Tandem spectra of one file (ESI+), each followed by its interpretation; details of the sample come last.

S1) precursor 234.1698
++++ (70-100%) at m/z 234.1698 [C11H24NO4+ (precursor)].
+++ (30-70%) at m/z 216.1593 [C11H22NO3+ (H2O lost)].
++ (10-30%) at m/z 98.0964 [C6H12N+], 101.0597 [C5H9O2+], 116.1071 [C6H14NO+], 162.0773.
+ (0-10%) at m/z 55.0547 [C4H7+], 70.0654 [C4H8N+], 83.0492 [C5H7O+], 86.0965 [C5H12N+], 95.0604, 111.0442 [C6H7O2+], 124.0395, 134.0966 [C9H12N+], 134.1177 [C6H16NO2+], 140.1072 [C8H14NO+ (C3H10O3 lost)], 162.1024, 198.1491 [C11H20NO2+ (2 H2O lost)], 216.1239, 217.1628, 218.0479, 218.0811.
Call: Likely formula C11H23NO4 ([M+H]+, ion C11H24NO4+). Estimated probability 0.92. Retention 0.4 min.
Ranked candidates for C11H23NO4 [M+H]+: CC(O)CN(CCCCC(=O)O)CC(C)O (in silico) (11%); other (89%)

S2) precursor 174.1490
++++ (70-100%) at m/z 174.1490 [C9H20NO2+ (precursor)].
++ (10-30%) at m/z 60.0812 [C3H10N+].
+ (0-10%) at m/z 58.0656 [C3H8N+], 59.0734, 69.0702 [C5H9+], 70.0654 [C4H8N+], 84.0444 [C4H6NO+ (C5H14O lost)], 86.0601 [C4H8NO+ (C5H12O lost)], 86.0965 [C5H12N+ (C4H8O2 lost)], 87.0441 [C4H7O2+ (C5H13N lost)], 100.0757 [C5H10NO+ (C4H10O lost)], 100.1120 [C6H14N+ (C3H6O2 lost)], 106.9921, 111.0442, 115.0755 [C6H11O2+ (C3H9N lost)], 116.0706 [C5H10NO2+ (C4H10 lost)], 125.0027, 128.0708, 156.0656, 156.1019, 156.1383 [C9H18NO+ (H2O lost)], 158.0811.
Call: The ion is C9H20NO2+. Estimated probability 1.00. Retention 0.4 min.

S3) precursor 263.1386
++++ (70-100%) at m/z 263.1387 [C14H19N2O3+ (precursor)].
+++ (30-70%) at m/z 165.1023 [C9H13N2O+ (C5H6O2 lost)].
++ (10-30%) at m/z 55.0547 [C4H7+], 101.0599 [C5H9O2+], 163.0865 [C9H11N2O+].
+ (0-10%) at m/z 50.0338, 59.0495 [C3H7O+], 86.0596 [C4H8NO+], 89.0361, 116.0702 [C5H10NO2+], 122.0714, 127.0391 [C6H7O3+], 136.0764 [C8H10NO+], 136.0834, 164.0901, 169.0854 [C9H13O3+ (C5H6N2 lost)], 194.0823, 217.0547, 246.0623, 246.1117 [C14H16NO3+ (NH3 lost)], 247.1079 [C13H15N2O3+ (CH4 lost)].
Call: The ion is C14H19N2O3+. Estimated probability 0.94. Retention 0.7 min.

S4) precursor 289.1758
++++ (70-100%) at m/z 289.1756 [C13H25N2O5+ (precursor)].
++ (10-30%) at m/z 101.0597 [C5H9O2+], 131.0817 [C5H11N2O2+], 159.0764 [C6H11N2O3+].
+ (0-10%) at m/z 55.0547 [C4H7+], 60.0448 [C2H6NO+], 70.0654 [C4H8N+], 81.0335 [C5H5O+], 83.0492 [C5H7O+], 86.0964 [C5H12N+], 87.0554 [C3H7N2O+], 90.9766, 100.0757 [C5H10NO+], 118.0864 [C5H12NO2+], 132.1022 [C6H14NO2+], 144.1019 [C7H14NO2+], 189.1236 [C8H17N2O3+], 220.9355, 229.1047, 244.0967, 248.9004, 272.1277.
Call: The ion is C13H25N2O5+. Estimated probability 0.93. Retention 0.8 min.

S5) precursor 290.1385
++++ (70-100%) at m/z 81.0336 [C5H5O+], 290.1385 [C16H20NO4+ (precursor)].
++ (10-30%) at m/z 275.1151 [C15H17NO4+•].
+ (0-10%) at m/z 53.0577, 54.0009, 74.0600, 81.9642, 86.0962 [C5H12N+], 101.0598 [C5H9O2+], 110.0599 [C6H8NO+], 127.9371, 152.0706 [C8H10NO2+], 161.8820, 192.9109, 245.1282, 245.1494.
Call: Likely formula C16H19NO4 ([M+H]+, ion C16H20NO4+). Estimated probability 0.94. Retention 0.9 min.
Ranked candidates for C16H19NO4 [M+H]+: COc1cc(C(C)=O)ccc1OCCNCc1ccco1 (13%); other (87%)

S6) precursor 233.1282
++++ (70-100%) at m/z 233.1281 [C13H17N2O2+ (precursor)].
+++ (30-70%) at m/z 133.0762 [C8H9N2+].
+ (0-10%) at m/z 55.0547 [C4H7+], 59.0863 [C4H11+], 76.0559, 81.0335 [C5H5O+], 81.0698 [C6H9+], 84.9597, 86.0964 [C5H12N+], 88.0216, 90.0572, 91.8886, 101.0595 [C5H9O2+], 153.0910 [C9H13O2+ (C4H4N2 lost)], 197.0815.
Call: The ion is C13H17N2O2+. Estimated probability 0.99. Retention 0.9 min.
Ranked candidates for C13H16N2O2 [M+H]+: 5-(2-methylbenzimidazol-1-yl)pentanoic acid, Cc1nc2ccccc2n1CCCCC(=O)O (10%); other (90%)

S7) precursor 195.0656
++++ (70-100%) at m/z 195.0656 [C10H11O4+ (precursor)].
+++ (30-70%) at m/z 153.0547 [C8H9O3+ (C2H2O lost)], 177.0548 [C10H9O3+ (H2O lost)].
++ (10-30%) at m/z 89.0597, 125.0599 [C7H9O2+ (C3H2O2 lost)], 136.0760, 149.0598 [C9H9O2+ (CH2O2 lost)].
+ (0-10%) at m/z 73.0286 [C3H5O2+], 83.9298, 96.0444, 101.0596, 107.0491 [C7H7O+ (C3H4O3 lost)], 111.0805 [C7H11O+ (C3O3 lost)], 131.9512, 135.0443 [C8H7O2+ (C2H4O2 lost)], 137.0598 [C8H9O2+ (C2H2O2 lost)], 149.9614, 151.0868, 167.0699 [C9H11O3+ (CO lost)], 172.9777, 178.0581, 179.0818.
Call: Likely formula C10H10O4 ([M+H]+, ion C10H11O4+). Estimated probability 0.97. Retention 1.0 min.

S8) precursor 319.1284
++++ (70-100%) at m/z 301.1181 [C16H17N2O4+ (H2O lost)].
+++ (30-70%) at m/z 319.1280 [C16H19N2O5+ (precursor)].
++ (10-30%) at m/z 257.0921 [C14H13N2O3+ (C2H6O2 lost)], 302.1215.
+ (0-10%) at m/z 55.0314, 57.9062, 61.9277, 64.9672, 72.0810 [C4H10N+], 75.0781, 104.9209, 127.0869 [C6H11N2O+], 173.1284, 201.1235, 229.0969 [C13H13N2O2+ (C3H6O3 lost)], 251.3083, 253.0972.
Call: Best ion formula, uncertain: C16H19N2O5+. Estimated probability 0.81. Retention 1.3 min.
Ranked candidates for C16H18N2O5 [M+H]+: OCc1cc2c([nH]c3ccccc32)c(C(O)C(O)C(O)CO)n1 (9%); 1-(1H-perimidin-2-yl)pentane-1,2,3,4,5-pentol, OCC(O)C(O)C(O)C(O)C1=Nc2cccc3cccc(c23)N1 (5%); other (86%)

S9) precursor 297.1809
++++ (70-100%) at m/z 297.1808 [C15H25N2O4+ (precursor)].
+++ (30-70%) at m/z 153.0657 [C7H9N2O2+].
++ (10-30%) at m/z 72.0810 [C4H10N+], 141.1025 [C7H13N2O+], 252.1333.
+ (0-10%) at m/z 76.9165, 84.0445 [C4H6NO+], 97.0759 [C5H9N2+], 101.0597 [C5H9O2+], 122.8866, 154.0697, 197.1288 [C10H17N2O2+], 216.9503, 224.0595, 232.9232.
Call: The ion is C15H25N2O4+. Estimated probability 0.95. Retention 1.4 min.

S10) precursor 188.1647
++++ (70-100%) at m/z 188.1648 [C10H22NO2+ (precursor)].
+++ (30-70%) at m/z 101.0597 [C5H9O2+ (C5H13N lost)].
++ (10-30%) at m/z 55.0547 [C4H7+], 88.1121 [C5H14N+], 100.0757 [C5H10NO+ (C5H12O lost)], 111.0805 [C7H11O+ (C3H11NO lost)], 125.0961 [C8H13O+ (C2H9NO lost)].
+ (0-10%) at m/z 59.0495 [C3H7O+], 81.0700 [C6H9+], 83.0492 [C5H7O+], 83.0856 [C6H11+], 107.0862 [C8H11+ (C2H11NO2 lost)], 113.9636, 120.0811, 121.9663, 126.1280 [C8H16N+ (C2H6O2 lost)], 127.0758, 137.0598, 153.0911, 170.1539 [C10H20NO+ (H2O lost)], 172.0967, 173.0810.
Call: Likely formula C10H21NO2 ([M+H]+, ion C10H22NO2+). Estimated probability 0.96. Retention 1.4 min.
Ranked candidates for C10H21NO2 [M+H]+: 5-(3-methylbutylamino)pentanoic acid, CC(C)CCNCCCCC(=O)O (6%); 5-(pentylamino)pentanoic acid, CCCCCNCCCCC(=O)O (4%); other (90%)

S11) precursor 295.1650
++++ (70-100%) at m/z 136.0760 [C8H10NO+].
++ (10-30%) at m/z 86.0965 [C5H12N+], 295.1647 [C15H23N2O4+ (precursor)].
+ (0-10%) at m/z 70.0655, 72.0810, 80.9481, 81.0337, 90.9766, 91.0542 [C7H7+], 97.0760, 119.0492 [C8H7O+], 132.1022 [C6H14NO2+], 137.0793, 141.1024, 146.0925, 153.0660, 193.8676, 205.0852, 232.9228, 249.1600 [C14H21N2O2+ (CH2O2 lost)], 252.1344, 278.1382 [C15H20NO4+ (NH3 lost)].
Call: C15H22N2O4, [M+H]+: H-Tyr-Ile-OH or an isomer (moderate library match). CCC(C)C(NC(=O)C(N)Cc1ccc(O)cc1)C(=O)O Ambiguous: H-Tyr-Leu-OH (CC(C)CC(NC(=O)C(N)Cc1ccc(O)cc1)C(=O)O) fits too. Compound class: Organic acids and derivatives / Carboxylic acids and derivatives. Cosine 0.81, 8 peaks. Retention 1.5 min.

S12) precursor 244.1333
++++ (70-100%) at m/z 244.1331 [C15H18NO2+ (precursor)].
+++ (30-70%) at m/z 86.0965 [C5H12N+].
++ (10-30%) at m/z 229.1097 [C14H15NO2+•].
+ (0-10%) at m/z 56.9180, 69.0701 [C5H9+], 84.0808 [C5H10N+], 87.0443, 99.0805, 102.0915 [C5H12NO+], 149.1072, 198.1239, 210.2537, 210.8094, 214.0866 [C13H12NO2+ (C2H6 lost)], 221.9307, 230.1137.
Call: Likely formula C15H17NO2 ([M+H]+, ion C15H18NO2+). Estimated probability 0.72. Retention 1.7 min.
Ranked candidates for C15H17NO2 [M+H]+: 4-methoxy-N-(4-methoxyphenyl)-N-methylaniline, COc1ccc(N(C)c2ccc(OC)cc2)cc1 (10%); 5,8-dimethoxy-1,2,3,4-tetrahydroacridine, COc1ccc(OC)c2nc3c(cc12)CCCC3 (8%); other (82%)

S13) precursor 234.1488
++++ (70-100%) at m/z 234.1487 [C14H20NO2+ (precursor)].
+++ (30-70%) at m/z 134.0965 [C9H12N+].
++ (10-30%) at m/z 104.0707 [C4H10NO2+].
+ (0-10%) at m/z 55.0547 [C4H7+], 72.0447 [C3H6NO+], 88.0215, 90.9728, 101.0598 [C5H9O2+], 106.9530, 111.0441 [C6H7O2+], 113.9639, 124.0757 [C7H10NO+], 135.0999, 146.9092, 202.0013, 216.1233, 218.0810, 230.1886.
Call: The ion is C14H20NO2+. Estimated probability 0.96. Retention 1.9 min.

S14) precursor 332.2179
++++ (70-100%) at m/z 173.1286 [C8H17N2O2+].
+++ (30-70%) at m/z 187.1443 [C9H19N2O2+], 201.1237 [C9H17N2O3+].
++ (10-30%) at m/z 72.0810 [C4H10N+], 86.0965 [C5H12N+], 101.0709 [C4H9N2O+], 174.1318, 215.1389 [C10H19N2O3+].
+ (0-10%) at m/z 84.0808 [C5H10N+], 89.0846, 94.1247, 107.0738, 149.0601 [C9H9O2+], 152.0702 [C8H10NO2+], 172.1819, 188.1477, 227.1388 [C11H19N2O3+], 252.1340 [C12H18N3O3+ (C3H12O2 lost)], 283.8083, 308.8979, 318.3716, 329.1418.
Call: Likely formula C15H29N3O5 ([M+H]+, ion C15H30N3O5+). Estimated probability 0.94. Retention 2.1 min.
Ranked candidates for C15H29N3O5 [M+H]+: Thr-Val-Ile, CCC(C)C(NC(=O)C(NC(=O)C(N)C(C)O)C(C)C)C(=O)O (13%); Thr-Val-Leu, CC(C)CC(NC(=O)C(NC(=O)C(N)C(C)O)C(C)C)C(=O)O (11%); other (76%)

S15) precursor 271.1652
++++ (70-100%) at m/z 271.1650 [C13H23N2O4+ (precursor)].
+ (0-10%) at m/z 59.0495 [C3H7O+], 84.0808 [C5H10N+], 84.9597, 89.0597 [C4H9O2+], 94.0650 [C6H8N+], 98.0963 [C6H12N+], 101.0597 [C5H9O2+], 103.0753 [C5H11O2+], 124.0758 [C7H10NO+], 126.0915 [C7H12NO+], 136.0760 [C8H10NO+], 138.0552 [C7H8NO2+], 144.1021 [C7H14NO2+], 152.0705 [C8H10NO2+], 154.0864 [C8H12NO2+], 174.9003, 180.0657, 198.0764 [C9H12NO4+ (C4H11N lost)], 208.0968 [C11H14NO3+ (C2H9NO lost)], 226.1073 [C11H16NO4+ (C2H7N lost)], 254.1385 [C13H20NO4+ (NH3 lost)].
Call: Best ion formula, uncertain: C13H23N2O4+. Estimated probability 0.68. Retention 2.1 min.

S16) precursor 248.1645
++++ (70-100%) at m/z 248.1643 [C15H22NO2+ (precursor)].
++ (10-30%) at m/z 148.1122 [C10H14N+].
+ (0-10%) at m/z 55.0547 [C4H7+], 75.9974, 81.0701 [C6H9+], 84.9599, 86.0963 [C5H12N+], 101.0597 [C5H9O2+], 123.0919, 124.0873, 137.0597 [C8H9O2+], 147.0918, 149.1158, 160.0476, 175.0748 [C11H11O2+ (C4H11N lost)], 177.1604, 189.0553, 202.0856, 224.9272, 226.9234, 231.0647, 232.0966.
Call: The ion is C15H22NO2+. Estimated probability 0.99. Retention 2.4 min.

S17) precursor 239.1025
++++ (70-100%) at m/z 222.0760 [C11H12NO4+ (NH3 lost)].
+++ (30-70%) at m/z 175.1232.
++ (10-30%) at m/z 84.0808 [C5H10N+], 101.0597 [C5H9O2+], 148.1122 [C10H14N+ (CHNO4 lost)], 211.1441, 223.0794.
+ (0-10%) at m/z 82.0652 [C5H8N+], 89.0596 [C4H9O2+], 122.0238 [C6H4NO2+], 122.0600 [C7H8NO+], 130.0867 [C6H12NO2+], 133.0861, 181.0835, 192.1020, 193.1339, 194.1178, 216.9507, 220.0970, 221.0805, 221.1160, 239.1026 [C11H15N2O4+ (precursor)].
Call: The ion is C11H15N2O4+. Estimated probability 0.97. Retention 2.4 min.

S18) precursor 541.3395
++++ (70-100%) at m/z 191.0705 [C11H11O3+].
+++ (30-70%) at m/z 112.1122 [C7H14N+].
++ (10-30%) at m/z 129.1388 [C7H17N2+], 192.0739, 248.1280 [C14H18NO3+], 377.2548 [C20H33N4O3+], 541.3395 [C30H45N4O5+ (precursor)].
+ (0-10%) at m/z 72.0810, 84.0809 [C5H10N+], 98.0966 [C6H12N+], 100.0757, 107.0492, 113.1153, 151.0753 [C9H11O2+], 155.1179 [C8H15N2O+], 163.0751, 206.1178, 247.1437 [C14H19N2O2+], 303.1703 [C17H23N2O3+], 319.2013 [C18H27N2O3+], 362.2438 [C20H32N3O3+], 378.2578.
Call: Likely formula C30H44N4O5 ([M+H]+, ion C30H45N4O5+). Estimated probability 0.90. Retention 2.4 min.

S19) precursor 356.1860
++++ (70-100%) at m/z 356.1852 [C21H26NO4+ (precursor)].
+++ (30-70%) at m/z 72.0810 [C4H10N+], 88.0758 [C4H10NO+], 214.1075 [C10H16NO4+], 232.1179.
++ (10-30%) at m/z 58.0656 [C3H8N+], 70.0654 [C4H8N+], 86.0601 [C4H8NO+], 98.0965 [C6H12N+], 146.0815 [C6H12NO3+].
+ (0-10%) at m/z 81.0335 [C5H5O+], 90.9767, 99.0998, 112.0759 [C6H10NO+], 116.0710 [C5H10NO2+], 126.0914 [C7H12NO+], 128.0710 [C6H10NO2+], 136.0758 [C8H10NO+], 147.9186, 196.0974 [C10H14NO3+], 220.9350, 280.1088 [C18H16O3+•].
Call: The ion is C21H26NO4+. Estimated probability 0.93. Retention 2.5 min.

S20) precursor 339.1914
++++ (70-100%) at m/z 196.0972 [C10H14NO3+].
++ (10-30%) at m/z 126.0915 [C7H12NO+], 197.0813 [C10H13O4+], 197.1006.
+ (0-10%) at m/z 55.0547 [C4H7+], 70.0654, 83.0856 [C6H11+], 136.0760 [C8H10NO+], 164.0704, 180.0656, 181.0973, 182.0816 [C9H12NO3+], 194.1179 [C11H16NO2+], 198.0763, 214.1077, 246.0760, 287.1387, 290.1385, 339.1918 [C17H27N2O5+ (precursor)].
Call: Best ion formula, uncertain: C17H27N2O5+. This ion alone may not settle the call. Estimated probability 0.66. Retention 2.6 min.

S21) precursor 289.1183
++++ (70-100%) at m/z 289.1181 [C15H17N2O4+ (precursor)].
+++ (30-70%) at m/z 229.0970 [C13H13N2O2+ (C2H4O2 lost)], 271.1077 [C15H15N2O3+ (H2O lost)].
++ (10-30%) at m/z 90.9766, 230.1054 [C13H14N2O2+•].
+ (0-10%) at m/z 67.0545 [C5H7+], 81.0335 [C5H5O+], 86.0965 [C5H12N+], 112.0757 [C6H10NO+], 123.0804 [C8H11O+], 135.0917 [C8H11N2+], 169.0857 [C9H13O3+], 190.0859 [C11H12NO2+ (C4H5NO2 lost)], 192.1015 [C11H14NO2+ (C4H3NO2 lost)], 194.1175, 220.9347, 226.0862 [C14H12NO2+ (CH5NO2 lost)], 226.1435, 243.1129 [C14H15N2O2+ (CH2O2 lost)], 244.0963 [C14H14NO3+ (CH3NO lost)], 272.0919 [C15H14NO4+ (NH3 lost)], 272.1104.
Call: Likely formula C15H16N2O4 ([M+H]+, ion C15H17N2O4+). Estimated probability 0.75. Retention 2.7 min.

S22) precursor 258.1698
++++ (70-100%) at m/z 116.0707 [C5H10NO2+].
+++ (30-70%) at m/z 70.0654 [C4H8N+].
++ (10-30%) at m/z 72.0810, 160.1332, 240.1592 [C13H22NO3+ (H2O lost)], 258.1699 [C13H24NO4+ (precursor)].
+ (0-10%) at m/z 55.0547 [C4H7+], 71.0495, 81.0700 [C6H9+], 83.0856 [C6H11+], 86.0965, 87.0441, 95.0855 [C7H11+], 97.0649 [C6H9O+], 97.1013 [C7H13+], 107.0856 [C8H11+], 117.0741, 125.0962 [C8H13O+], 126.0916, 142.1228, 152.0708, 212.1646 [C12H22NO2+ (CH2O2 lost)].
Call: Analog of 3-hydroxynonanoyl proline (CCCCCCC(O)CC(=O)N1CCCC1C(=O)O); mass difference -14.0157, -CH2. Formula C13H23NO4, [M+H]+. Treat the relationship as a lead only. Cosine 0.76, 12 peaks. Retention 2.9 min.

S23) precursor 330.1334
++++ (70-100%) at m/z 136.0760 [C8H10NO+].
+++ (30-70%) at m/z 165.0546 [C9H9O3+], 182.0814 [C9H12NO3+].
++ (10-30%) at m/z 121.0650 [C8H9O+], 149.0598 [C9H9O2+], 172.1332.
+ (0-10%) at m/z 72.0810, 86.0965, 119.0491 [C8H7O+], 123.0441 [C7H7O2+], 137.0599, 137.0791, 146.1178, 147.0441 [C9H7O2+], 166.0579, 169.0861, 183.0847, 213.0910, 284.1276 [C17H18NO3+ (CH2O2 lost)], 293.1538, 313.1066, 330.1318 [C18H20NO5+ (precursor)].
Call: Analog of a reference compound (O=C(CCc1ccccc1)NC(Cc1ccc(O)cc1)C(=O)O); mass difference +15.9949, +O. Formula C18H19NO5, [M+H]+. Reads as an extra oxygen (hydroxylated or oxidized form). Treat the relationship as a lead only. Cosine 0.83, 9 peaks. Retention 3.0 min.

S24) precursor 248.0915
++++ (70-100%) at m/z 162.0549 [C9H8NO2+ (C4H6O2 lost)].
+++ (30-70%) at m/z 248.0916 [C13H14NO4+ (precursor)].
++ (10-30%) at m/z 163.0582.
+ (0-10%) at m/z 87.0440 [C4H7O2+], 124.0871, 181.0238.
Call: Best formula C13H13NO4 as [M+H]+; not identified further. Retention 3.0 min.

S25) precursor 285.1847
++++ (70-100%) at m/z 239.1792 [C18H23+ (CH2O2 lost)], 285.1846 [C19H25O2+ (precursor)].
+++ (30-70%) at m/z 107.0855 [C8H11+].
++ (10-30%) at m/z 81.0699 [C6H9+], 93.0699 [C7H9+], 95.0854 [C7H11+], 105.0699 [C8H9+], 109.1013 [C8H13+], 119.0856 [C9H11+], 121.1013 [C9H13+], 131.0857 [C10H11+], 145.1013 [C11H13+], 159.1167 [C12H15+], 183.1170 [C14H15+], 191.1068 [C12H15O2+ (C7H10 lost)], 197.1327 [C15H17+ (C4H8O2 lost)], 211.1483 [C16H19+ (C3H6O2 lost)], 229.1221 [C15H17O2+ (C4H8 lost)], 240.1826, 267.1740 [C19H23O+ (H2O lost)].
+ (0-10%) at m/z 143.0857 [C11H11+], 169.1013 [C13H13+].
Call: The ion is C19H25O2+. Estimated probability 1.00. Retention 3.1 min.

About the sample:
Organism or sample type: Homo sapiens
MS platform: Q Exactive
Method: positive mode, Q Exactive
Material: stool
Clinical group: schizophrenia
Project: Schizophrenia and aging study
